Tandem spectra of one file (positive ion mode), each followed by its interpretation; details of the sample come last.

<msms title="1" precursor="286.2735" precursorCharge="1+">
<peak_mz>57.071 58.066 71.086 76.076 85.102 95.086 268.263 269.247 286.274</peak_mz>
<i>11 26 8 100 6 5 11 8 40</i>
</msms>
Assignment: Ion C17H36NO2+, likely [M+H]+ of C17H35NO2; structure open. Elutes at 35.3 min.
Candidates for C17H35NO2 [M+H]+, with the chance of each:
- N-(2-hydroxypropyl)tetradecanamide, CCCCCCCCCCCCCC(=O)NCC(C)O, p=0.52
- not listed, p=0.48
Peak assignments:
- 286.274: C17H36NO2+ (precursor)
- 95.086: C7H11+
- 85.102: C6H13+
- 76.076: C3H10NO+
- 71.086: C5H11+
- 58.066: C3H8N+
- 57.071: C4H9+

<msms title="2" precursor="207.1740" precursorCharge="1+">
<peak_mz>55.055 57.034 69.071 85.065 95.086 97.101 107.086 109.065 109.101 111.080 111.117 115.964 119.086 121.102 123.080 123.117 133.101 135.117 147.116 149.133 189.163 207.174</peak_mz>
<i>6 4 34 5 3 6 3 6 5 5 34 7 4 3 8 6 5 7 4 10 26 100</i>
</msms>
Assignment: The ion is C14H23O+. Elutes at 35.3 min.
Peak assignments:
- 207.174: C14H23O+ (precursor)
- 189.163: C14H21+ loss of H2O
- 149.133: C11H17+ loss of C3H6O
- 135.117: C10H15+ loss of C4H8O
- 133.101: C10H13+ loss of C4H10O
- 123.117: C9H15+ loss of C5H8O
- 123.080: C8H11O+ loss of C6H12
- 121.102: C9H13+ loss of C5H10O
- 119.086: C9H11+ loss of C5H12O
- 111.117: C8H15+ loss of C6H8O
- 111.080: C7H11O+ loss of C7H12
- 109.101: C8H13+ loss of C6H10O
- 109.065: C7H9O+ loss of C7H14
- 107.086: C8H11+
- 97.101: C7H13+
- 95.086: C7H11+
- 85.065: C5H9O+
- 69.071: C5H9+
- 57.034: C3H5O+
- 55.055: C4H7+

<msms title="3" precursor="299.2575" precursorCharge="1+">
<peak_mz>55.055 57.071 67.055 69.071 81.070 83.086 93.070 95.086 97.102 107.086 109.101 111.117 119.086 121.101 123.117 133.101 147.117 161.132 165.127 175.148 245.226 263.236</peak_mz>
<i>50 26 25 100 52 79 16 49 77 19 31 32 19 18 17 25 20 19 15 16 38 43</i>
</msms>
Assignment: The ion is C18H35O3+. Elutes at 33.6 min.
Peak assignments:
- 161.132: C12H17+
- 147.117: C11H15+
- 133.101: C10H13+
- 123.117: C9H15+
- 121.101: C9H13+
- 119.086: C9H11+
- 111.117: C8H15+
- 109.101: C8H13+
- 107.086: C8H11+
- 97.102: C7H13+
- 95.086: C7H11+
- 93.070: C7H9+
- 83.086: C6H11+
- 81.070: C6H9+
- 69.071: C5H9+
- 67.055: C5H7+
- 57.071: C4H9+
- 55.055: C4H7+

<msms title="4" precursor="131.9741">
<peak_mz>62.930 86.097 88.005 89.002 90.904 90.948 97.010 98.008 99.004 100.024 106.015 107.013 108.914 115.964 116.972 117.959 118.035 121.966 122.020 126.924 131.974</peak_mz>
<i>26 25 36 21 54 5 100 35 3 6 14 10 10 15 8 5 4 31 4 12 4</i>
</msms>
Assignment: Not annotated. Elutes at 33.1 min.

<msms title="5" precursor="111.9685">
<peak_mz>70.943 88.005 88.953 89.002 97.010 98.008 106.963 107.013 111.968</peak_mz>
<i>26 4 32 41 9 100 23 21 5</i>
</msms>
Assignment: No confident match or formula. Elutes at 33.1 min.

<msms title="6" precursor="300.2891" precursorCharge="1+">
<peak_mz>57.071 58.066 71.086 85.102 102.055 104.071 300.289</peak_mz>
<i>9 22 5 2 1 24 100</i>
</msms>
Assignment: The ion is C18H38NO2+. Elutes at 35.0 min.
Candidates, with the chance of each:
- laurcetium, CCCCCCCCCCCC[N+](C)(C)CC(=O)OCC as [M]+, p=0.06
- carboxymethyl-dimethyl-tetradecylazanium, CCCCCCCCCCCCCC[N+](C)(C)CC(=O)O as [M+H]+, p=0.04
- not listed, p=0.90
Peak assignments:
- 300.289: C18H38NO2+ (precursor)
- 104.071: C4H10NO2+
- 85.102: C6H13+
- 71.086: C5H11+
- 58.066: C3H8N+
- 57.071: C4H9+

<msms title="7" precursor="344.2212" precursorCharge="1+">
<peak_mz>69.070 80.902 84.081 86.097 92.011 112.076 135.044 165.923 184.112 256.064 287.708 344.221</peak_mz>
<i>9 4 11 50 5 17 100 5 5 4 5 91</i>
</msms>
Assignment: [M+H]+, C21H29NO3, O=C(CCCCCCC=Cc1ccc2c(c1)OCO2)N1CCCCC1, Piperolein B [level 2]. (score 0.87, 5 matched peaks). Elutes at 34.8 min.
Peak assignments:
- 344.221: C21H30NO3+ (precursor)
- 135.044: C8H7O2+
- 112.076: C6H10NO+ (piece *C(=O)N1CCCCC1)
- 86.097: C5H12N+ (piece *N1CCCCC1)
- 84.081: C5H10N+ tetrahydropyridinium (piperidine type)
- 69.070: C5H9+

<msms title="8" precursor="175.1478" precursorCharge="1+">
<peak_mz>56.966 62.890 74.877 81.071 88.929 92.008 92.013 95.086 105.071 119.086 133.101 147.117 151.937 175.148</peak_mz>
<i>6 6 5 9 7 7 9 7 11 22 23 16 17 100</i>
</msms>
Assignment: The ion is C13H19+. Elutes at 33.8 min.
Peak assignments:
- 175.148: C13H19+ (precursor)
- 147.117: C11H15+ loss of C2H4
- 133.101: C10H13+ loss of C3H6
- 119.086: C9H11+ loss of C4H8
- 105.071: C8H9+ loss of C5H10
- 95.086: C7H11+ loss of C6H8
- 81.071: C6H9+ loss of C7H10

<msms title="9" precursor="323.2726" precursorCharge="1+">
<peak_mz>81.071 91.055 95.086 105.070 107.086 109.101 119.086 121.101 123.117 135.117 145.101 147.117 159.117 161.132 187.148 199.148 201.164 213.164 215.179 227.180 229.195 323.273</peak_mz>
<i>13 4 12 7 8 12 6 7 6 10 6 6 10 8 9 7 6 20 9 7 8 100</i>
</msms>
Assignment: The ion is C24H35+. Elutes at 35.7 min.
Peak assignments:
- 323.273: C24H35+ (precursor)
- 229.195: C17H25+ loss of C7H10
- 227.180: C17H23+ loss of C7H12
- 215.179: C16H23+
- 213.164: C16H21+
- 201.164: C15H21+
- 199.148: C15H19+
- 187.148: C14H19+
- 161.132: C12H17+
- 159.117: C12H15+
- 147.117: C11H15+
- 145.101: C11H13+
- 135.117: C10H15+
- 123.117: C9H15+
- 121.101: C9H13+
- 119.086: C9H11+
- 109.101: C8H13+
- 107.086: C8H11+
- 105.070: C8H9+
- 95.086: C7H11+
- 91.055: C7H7+
- 81.071: C6H9+

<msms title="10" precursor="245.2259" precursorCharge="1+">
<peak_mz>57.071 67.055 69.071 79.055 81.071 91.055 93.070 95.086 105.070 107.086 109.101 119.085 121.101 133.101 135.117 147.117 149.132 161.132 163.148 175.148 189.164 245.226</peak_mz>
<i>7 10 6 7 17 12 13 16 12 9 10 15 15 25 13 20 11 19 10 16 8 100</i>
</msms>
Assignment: The ion is C18H29+. Elutes at 33.5 min.
Candidates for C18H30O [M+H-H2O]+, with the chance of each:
- octadeca-7,9,12,15-tetraen-6-ol, CCC=CCC=CCC=CC=CC(O)CCCCC, p=0.27
- octadeca-3,6,10,12-tetraen-9-ol, CCC=CCC=CCC(O)C=CC=CCCCCC, p=0.06
- octadeca-4,6,9,12-tetraen-3-ol, CCCCCC=CCC=CCC=CC=CC(O)CC, p=0.04
- not listed, p=0.63
Peak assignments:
- 245.226: C18H29+ (precursor)
- 189.164: C14H21+ loss of C4H8
- 175.148: C13H19+ loss of C5H10
- 163.148: C12H19+ loss of C6H10
- 161.132: C12H17+ loss of C6H12
- 149.132: C11H17+ loss of C7H12
- 147.117: C11H15+ loss of C7H14
- 135.117: C10H15+
- 133.101: C10H13+
- 121.101: C9H13+
- 119.085: C9H11+
- 109.101: C8H13+
- 107.086: C8H11+
- 105.070: C8H9+
- 95.086: C7H11+
- 93.070: C7H9+
- 91.055: C7H7+
- 81.071: C6H9+
- 79.055: C6H7+
- 69.071: C5H9+
- 67.055: C5H7+
- 57.071: C4H9+

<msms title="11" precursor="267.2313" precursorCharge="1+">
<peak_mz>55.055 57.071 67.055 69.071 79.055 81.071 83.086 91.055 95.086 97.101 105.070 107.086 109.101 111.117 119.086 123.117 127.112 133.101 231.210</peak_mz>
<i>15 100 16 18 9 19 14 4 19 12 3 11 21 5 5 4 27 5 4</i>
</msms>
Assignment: The ion is C17H31O2+. Elutes at 35.5 min.
Candidates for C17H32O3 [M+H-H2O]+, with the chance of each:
- 10-oxoheptadecanoic acid, CCCCCCCC(=O)CCCCCCCCC(=O)O (in silico), p=0.13
- 13-oxoheptadecanoic acid, CCCCC(=O)CCCCCCCCCCCC(=O)O, p=0.04
- not listed, p=0.83
Peak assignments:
- 231.210: C17H27+ loss of 2 H2O
- 133.101: C10H13+
- 127.112: C8H15O+
- 123.117: C9H15+
- 119.086: C9H11+
- 111.117: C8H15+
- 109.101: C8H13+
- 107.086: C8H11+
- 97.101: C7H13+
- 95.086: C7H11+
- 83.086: C6H11+
- 81.071: C6H9+
- 79.055: C6H7+
- 69.071: C5H9+
- 67.055: C5H7+
- 57.071: C4H9+
- 55.055: C4H7+

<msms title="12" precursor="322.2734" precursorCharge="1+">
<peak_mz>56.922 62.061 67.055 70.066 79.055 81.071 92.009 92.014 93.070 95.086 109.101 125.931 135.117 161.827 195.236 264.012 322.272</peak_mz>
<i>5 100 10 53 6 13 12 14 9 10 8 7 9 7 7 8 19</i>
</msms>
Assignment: Level 3: NAE 18:3 | C20H35NO2 | [M+H]+. Elutes at 34.4 min.
Peak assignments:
- 322.272: C20H36NO2+ (precursor)
- 135.117: C10H15+
- 109.101: C8H13+
- 95.086: C7H11+
- 93.070: C7H9+
- 81.071: C6H9+
- 79.055: C6H7+
- 70.066: C4H8N+
- 67.055: C5H7+
- 62.061: C2H8NO+

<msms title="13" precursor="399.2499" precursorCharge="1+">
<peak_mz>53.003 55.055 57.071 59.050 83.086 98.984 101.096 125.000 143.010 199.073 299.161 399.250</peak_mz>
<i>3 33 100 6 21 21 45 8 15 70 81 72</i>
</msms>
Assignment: Tri(butoxyethyl)phosphate, CCCCOCCOP(=O)(OCCOCCCC)OCCOCCCC; C18H39O7P, [M+H]+. No standard was run. Elutes at 34.1 min.
Candidates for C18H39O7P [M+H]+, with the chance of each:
- Tri(butoxyethyl)phosphate, CCCCOCCOP(=O)(OCCOCCCC)OCCOCCCC, p=0.97
- not listed, p=0.03
Peak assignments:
- 399.250: C18H40O7P+ (precursor)
- 199.073: C6H16O5P+
- 143.010: C2H8O5P+
- 125.000: C2H6O4P+
- 101.096: C6H13O+ (piece *CCOCCCC)
- 98.984: H4O4P+
- 83.086: C6H11+
- 59.050: C3H7O+
- 57.071: C4H9+ (piece *CCCC)
- 55.055: C4H7+

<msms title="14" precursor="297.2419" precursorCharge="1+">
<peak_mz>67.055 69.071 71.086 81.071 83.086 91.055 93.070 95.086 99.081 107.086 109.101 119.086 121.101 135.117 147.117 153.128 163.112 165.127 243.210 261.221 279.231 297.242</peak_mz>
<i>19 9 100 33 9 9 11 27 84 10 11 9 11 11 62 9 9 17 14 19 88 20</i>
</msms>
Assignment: The ion is C18H33O3+. Elutes at 35.0 min.
Peak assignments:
- 297.242: C18H33O3+ (precursor)
- 261.221: C18H29O+ loss of 2 H2O
- 165.127: C11H17O+
- 163.112: C11H15O+
- 153.128: C10H17O+
- 147.117: C11H15+
- 135.117: C10H15+
- 121.101: C9H13+
- 119.086: C9H11+
- 109.101: C8H13+
- 107.086: C8H11+
- 99.081: C6H11O+
- 95.086: C7H11+
- 93.070: C7H9+
- 91.055: C7H7+
- 83.086: C6H11+
- 81.071: C6H9+
- 71.086: C5H11+
- 69.071: C5H9+
- 67.055: C5H7+

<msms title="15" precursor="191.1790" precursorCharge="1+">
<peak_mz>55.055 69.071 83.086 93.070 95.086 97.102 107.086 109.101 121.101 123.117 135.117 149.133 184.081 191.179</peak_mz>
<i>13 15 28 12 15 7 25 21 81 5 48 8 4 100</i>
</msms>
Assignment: The ion is C14H23+. Elutes at 33.4 min.
Peak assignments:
- 191.179: C14H23+ (precursor)
- 149.133: C11H17+ loss of C3H6
- 135.117: C10H15+ loss of C4H8
- 123.117: C9H15+ loss of C5H8
- 121.101: C9H13+ loss of C5H10
- 109.101: C8H13+ loss of C6H10
- 107.086: C8H11+ loss of C6H12
- 97.102: C7H13+ loss of C7H10
- 95.086: C7H11+ loss of C7H12
- 93.070: C7H9+ loss of C7H14
- 83.086: C6H11+
- 69.071: C5H9+
- 55.055: C4H7+

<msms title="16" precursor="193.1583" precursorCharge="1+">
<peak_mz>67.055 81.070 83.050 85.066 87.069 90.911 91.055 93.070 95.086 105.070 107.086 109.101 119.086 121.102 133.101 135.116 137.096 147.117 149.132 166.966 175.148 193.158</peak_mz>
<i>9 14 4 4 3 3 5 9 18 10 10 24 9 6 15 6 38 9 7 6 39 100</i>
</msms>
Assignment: The ion is C13H21O+. Elutes at 33.8 min.
Candidates, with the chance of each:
- Ionone, CC(=O)C=CC1C(C)=CCCC1(C)C as [M+H]+, p=0.15
- 2-(3-hydroxy-3-methylbutyl)-4,4-dimethylcyclohex-2-en-1-one, CC(C)(O)CCC1=CC(C)(C)CCC1=O as [M+H-H2O]+, p=0.04
- 2-butyl-4,4-dimethyl-6-methylidenecyclohex-2-en-1-one, C=C1CC(C)(C)C=C(CCCC)C1=O as [M+H]+, p=0.03
- not listed, p=0.78
Peak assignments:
- 193.158: C13H21O+ (precursor)
- 175.148: C13H19+ loss of H2O
- 149.132: C11H17+ loss of C2H4O
- 147.117: C11H15+ loss of C2H6O
- 137.096: C9H13O+ loss of C4H8
- 135.116: C10H15+ loss of C3H6O
- 133.101: C10H13+ loss of C3H8O
- 121.102: C9H13+ loss of C4H8O
- 119.086: C9H11+ loss of C4H10O
- 109.101: C8H13+ loss of C5H8O
- 107.086: C8H11+ loss of C5H10O
- 105.070: C8H9+ loss of C5H12O
- 95.086: C7H11+ loss of C6H10O
- 93.070: C7H9+
- 91.055: C7H7+
- 83.050: C5H7O+
- 81.070: C6H9+
- 67.055: C5H7+

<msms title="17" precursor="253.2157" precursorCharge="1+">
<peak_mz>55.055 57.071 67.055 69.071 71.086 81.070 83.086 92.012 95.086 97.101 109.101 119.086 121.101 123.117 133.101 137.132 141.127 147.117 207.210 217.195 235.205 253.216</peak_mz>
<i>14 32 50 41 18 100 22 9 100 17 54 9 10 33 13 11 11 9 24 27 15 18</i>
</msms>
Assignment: The ion is C16H29O2+. Elutes at 33.7 min.
Peak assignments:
- 253.216: C16H29O2+ (precursor)
- 235.205: C16H27O+ loss of H2O
- 217.195: C16H25+ loss of 2 H2O
- 141.127: C9H17O+
- 137.132: C10H17+
- 133.101: C10H13+
- 123.117: C9H15+
- 121.101: C9H13+
- 119.086: C9H11+
- 109.101: C8H13+
- 97.101: C7H13+
- 95.086: C7H11+
- 83.086: C6H11+
- 81.070: C6H9+
- 71.086: C5H11+
- 69.071: C5H9+
- 67.055: C5H7+
- 57.071: C4H9+
- 55.055: C4H7+

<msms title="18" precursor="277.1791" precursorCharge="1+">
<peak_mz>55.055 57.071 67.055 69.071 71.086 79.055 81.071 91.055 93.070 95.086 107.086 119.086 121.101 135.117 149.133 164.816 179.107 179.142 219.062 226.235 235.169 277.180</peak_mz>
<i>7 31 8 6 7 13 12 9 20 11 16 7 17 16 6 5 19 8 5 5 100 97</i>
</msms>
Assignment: The ion is C17H25O3+. Elutes at 33.6 min.
Peak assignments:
- 277.180: C17H25O3+ (precursor)
- 235.169: C15H23O2+ loss of C2H2O
- 179.107: C11H15O2+ loss of C6H10O
- 149.133: C11H17+
- 135.117: C10H15+
- 121.101: C9H13+
- 119.086: C9H11+
- 107.086: C8H11+
- 95.086: C7H11+
- 93.070: C7H9+
- 91.055: C7H7+
- 81.071: C6H9+
- 79.055: C6H7+
- 71.086: C5H11+
- 69.071: C5H9+
- 67.055: C5H7+
- 57.071: C4H9+
- 55.055: C4H7+

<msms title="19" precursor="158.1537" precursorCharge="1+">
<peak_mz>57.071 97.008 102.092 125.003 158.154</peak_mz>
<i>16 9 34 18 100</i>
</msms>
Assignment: Ion C9H20NO+, likely [M+H]+ of C9H19NO; structure open. Elutes at 33.8 min.
Candidates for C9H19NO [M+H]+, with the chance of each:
- N,N-dibutylformamide, CCCCN(C=O)CCCC, p=0.07
- N-tert-butyl-2,2-dimethylpropanamide, CC(C)(C)NC(=O)C(C)(C)C, p=0.03
- not listed, p=0.90
Peak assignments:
- 158.154: C9H20NO+ (precursor)
- 102.092: C5H12NO+ loss of C4H8
- 57.071: C4H9+

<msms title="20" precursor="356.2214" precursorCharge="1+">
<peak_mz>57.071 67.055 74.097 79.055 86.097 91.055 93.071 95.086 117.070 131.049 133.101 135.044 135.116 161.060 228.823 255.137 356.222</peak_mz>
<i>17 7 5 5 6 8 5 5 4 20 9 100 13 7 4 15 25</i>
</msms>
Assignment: The ion is C22H30NO3+. Elutes at 34.4 min.
Peak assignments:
- 356.222: C22H30NO3+ (precursor)
- 161.060: C10H9O2+
- 135.116: C10H15+
- 135.044: C8H7O2+
- 133.101: C10H13+
- 131.049: C9H7O+
- 117.070: C9H9+
- 95.086: C7H11+
- 93.071: C7H9+
- 91.055: C7H7+
- 86.097: C5H12N+
- 79.055: C6H7+
- 74.097: C4H12N+
- 67.055: C5H7+
- 57.071: C4H9+

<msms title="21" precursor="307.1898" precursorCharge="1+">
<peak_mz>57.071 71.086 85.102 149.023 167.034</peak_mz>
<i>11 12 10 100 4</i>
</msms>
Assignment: Ion C18H27O4+, likely [M+H]+ of C18H26O4; structure open. Elutes at 35.1 min.
Peak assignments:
- 149.023: C8H5O3+
- 85.102: C6H13+
- 71.086: C5H11+
- 57.071: C4H9+

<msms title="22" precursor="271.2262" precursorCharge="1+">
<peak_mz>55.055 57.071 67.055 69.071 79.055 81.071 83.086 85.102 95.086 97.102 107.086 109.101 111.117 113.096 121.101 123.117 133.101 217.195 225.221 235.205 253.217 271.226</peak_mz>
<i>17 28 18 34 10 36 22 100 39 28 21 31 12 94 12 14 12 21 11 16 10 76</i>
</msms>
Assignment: Ion C16H31O3+, likely [M+H]+ of C16H30O3; structure open. Elutes at 33.1 min.
Candidates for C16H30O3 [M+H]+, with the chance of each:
- 10-keto palmitic acid, CCCCCCC(=O)CCCCCCCCC(=O)O, p=0.30
- not listed, p=0.70
Peak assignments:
- 271.226: C16H31O3+ (precursor)
- 253.217: C16H29O2+ loss of H2O
- 235.205: C16H27O+ loss of 2 H2O
- 217.195: C16H25+ loss of 3 H2O
- 133.101: C10H13+
- 123.117: C9H15+
- 121.101: C9H13+
- 113.096: C7H13O+
- 111.117: C8H15+
- 109.101: C8H13+
- 107.086: C8H11+
- 97.102: C7H13+
- 95.086: C7H11+
- 85.102: C6H13+
- 83.086: C6H11+
- 81.071: C6H9+
- 79.055: C6H7+
- 69.071: C5H9+
- 67.055: C5H7+
- 57.071: C4H9+
- 55.055: C4H7+

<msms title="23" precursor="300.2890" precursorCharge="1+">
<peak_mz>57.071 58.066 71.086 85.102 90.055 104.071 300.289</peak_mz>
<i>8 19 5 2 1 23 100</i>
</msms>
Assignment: The ion is C18H38NO2+. Elutes at 35.4 min.
Candidates, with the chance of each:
- laurcetium, CCCCCCCCCCCC[N+](C)(C)CC(=O)OCC as [M]+, p=0.06
- carboxymethyl-dimethyl-tetradecylazanium, CCCCCCCCCCCCCC[N+](C)(C)CC(=O)O as [M+H]+, p=0.04
- not listed, p=0.90
Peak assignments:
- 300.289: C18H38NO2+ (precursor)
- 104.071: C4H10NO2+
- 85.102: C6H13+
- 71.086: C5H11+
- 58.066: C3H8N+
- 57.071: C4H9+

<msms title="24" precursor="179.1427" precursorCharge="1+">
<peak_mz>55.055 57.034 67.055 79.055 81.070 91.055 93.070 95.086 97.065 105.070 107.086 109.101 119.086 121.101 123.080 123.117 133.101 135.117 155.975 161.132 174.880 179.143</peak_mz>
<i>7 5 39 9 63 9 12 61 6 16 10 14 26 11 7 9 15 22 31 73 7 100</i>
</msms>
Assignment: The ion is C12H19O+. Elutes at 33.8 min.
Peak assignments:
- 179.143: C12H19O+ (precursor)
- 161.132: C12H17+ loss of H2O
- 135.117: C10H15+ loss of C2H4O
- 133.101: C10H13+ loss of C2H6O
- 123.117: C9H15+ loss of C3H4O
- 123.080: C8H11O+ loss of C4H8
- 121.101: C9H13+ loss of C3H6O
- 119.086: C9H11+ loss of C3H8O
- 109.101: C8H13+ loss of C4H6O
- 107.086: C8H11+ loss of C4H8O
- 105.070: C8H9+ loss of C4H10O
- 97.065: C6H9O+ loss of C6H10
- 95.086: C7H11+ loss of C5H8O
- 93.070: C7H9+ loss of C5H10O
- 91.055: C7H7+ loss of C5H12O
- 81.070: C6H9+ loss of C6H10O
- 79.055: C6H7+
- 67.055: C5H7+
- 57.034: C3H5O+
- 55.055: C4H7+

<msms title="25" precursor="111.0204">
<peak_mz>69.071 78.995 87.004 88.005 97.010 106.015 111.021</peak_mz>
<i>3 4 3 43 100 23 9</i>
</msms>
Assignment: No annotation. Elutes at 35.6 min.

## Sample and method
Acquired on: Q Exactive
Material: sewage sludge
Method: iterative inclusion list acquisition
Project: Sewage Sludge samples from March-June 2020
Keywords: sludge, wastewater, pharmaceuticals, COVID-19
